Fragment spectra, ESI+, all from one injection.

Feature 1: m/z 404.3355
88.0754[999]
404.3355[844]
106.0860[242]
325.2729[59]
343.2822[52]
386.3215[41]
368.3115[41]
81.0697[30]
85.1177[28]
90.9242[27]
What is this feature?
Ion C22H46NO5+, likely [M+H]+ of C22H45NO5; structure open. Class: Fatty Acyls. RT = 8.4 min.
Structure candidates for C22H45NO5 [M+H]+, most likely first: 0.15 CCCCCCCCC(O)C(O)CCCCCCCC(=O)N(CCO)CCO (in silico) | 0.85 other

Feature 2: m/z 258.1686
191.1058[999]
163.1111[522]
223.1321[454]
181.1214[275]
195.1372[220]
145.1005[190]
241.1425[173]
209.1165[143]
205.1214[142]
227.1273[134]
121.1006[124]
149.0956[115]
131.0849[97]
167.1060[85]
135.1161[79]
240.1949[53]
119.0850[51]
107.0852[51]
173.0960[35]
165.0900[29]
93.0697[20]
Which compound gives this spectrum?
Assigned ions: 223.1321 C13H19O3+, 195.1372 C12H19O2+, 191.1058 C12H15O2+, 181.1214 C11H17O2+, 163.1111 C11H15O+, 145.1005 C11H13+. Ion formula C13H24NO4+; adduct and structure open. RT = 8.1 min

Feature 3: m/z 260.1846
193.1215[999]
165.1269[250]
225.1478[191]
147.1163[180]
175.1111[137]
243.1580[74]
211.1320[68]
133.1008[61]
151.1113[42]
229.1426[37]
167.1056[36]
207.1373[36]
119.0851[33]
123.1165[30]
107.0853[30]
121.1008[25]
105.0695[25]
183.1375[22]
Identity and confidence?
Ion formula C13H26NO4+; adduct and structure open. RT = 8.7 min

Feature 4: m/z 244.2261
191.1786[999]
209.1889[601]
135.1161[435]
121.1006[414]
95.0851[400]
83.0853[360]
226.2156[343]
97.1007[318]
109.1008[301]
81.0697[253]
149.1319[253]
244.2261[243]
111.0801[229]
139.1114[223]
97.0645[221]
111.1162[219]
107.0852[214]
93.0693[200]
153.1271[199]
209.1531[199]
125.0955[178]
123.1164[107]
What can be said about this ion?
Ion formula C14H30NO2+; adduct and structure open. RT = 8.3 min.
Structure candidates for C14H29NO2 [M+H]+, most likely first: 0.20 3-hydroxytetradecanamide, CCCCCCCCCCCC(O)CC(N)=O | 0.80 other

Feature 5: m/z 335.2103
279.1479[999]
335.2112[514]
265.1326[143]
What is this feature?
Fragment formulas: 279.1479 C18H19N2O+, 265.1326 C17H17N2O+. Ion C22H27N2O+, likely [M+H]+ of C22H26N2O; structure open. RT = 8.3 min.
Structure candidates for C22H26N2O [M+H]+, most likely first: 0.08 C=CC(C)(C)c1[nH]c2cc(CC=CC)ccc2c1CC1=NC(=O)CC1 (in silico) | 0.06 C=CC1(C)CCC2=C(c3cn(C)c4cccc(c34)C2(C)C)C1NC=O | 0.86 other

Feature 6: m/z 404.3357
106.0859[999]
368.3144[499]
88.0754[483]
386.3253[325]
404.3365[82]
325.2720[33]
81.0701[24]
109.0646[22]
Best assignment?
Ion C22H46NO5+, likely [M+H]+ of C22H45NO5; structure open. RT = 8.9 min.
Structure candidates for C22H45NO5 [M+H]+, most likely first: 0.15 CCCCCCCCC(O)C(O)CCCCCCCC(=O)N(CCO)CCO (in silico) | 0.85 other

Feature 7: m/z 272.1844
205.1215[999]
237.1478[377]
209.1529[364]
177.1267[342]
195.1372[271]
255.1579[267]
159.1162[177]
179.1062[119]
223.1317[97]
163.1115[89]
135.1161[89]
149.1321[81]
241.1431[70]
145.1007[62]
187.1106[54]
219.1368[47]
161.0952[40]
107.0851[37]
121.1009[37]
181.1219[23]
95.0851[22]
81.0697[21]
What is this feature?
Ion formula C14H26NO4+; adduct and structure open. RT = 8.9 min

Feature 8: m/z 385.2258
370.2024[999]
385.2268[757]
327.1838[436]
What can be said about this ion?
Ion formula C26H29N2O+; adduct and structure open. RT = 8.1 min

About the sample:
Source given for the study: environmental samples
MS platform: Q Exactive
Preparation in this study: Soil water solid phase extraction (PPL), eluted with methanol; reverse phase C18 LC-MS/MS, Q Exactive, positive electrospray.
Sample metadata: method: C18 reverse phase, positive mode, Q Exactive; setting: Amazon rain-forest soil; material: soil dissolved organic matter; extract: solid phase extraction (PPL), methanol
Title: Soil DOM
Accession: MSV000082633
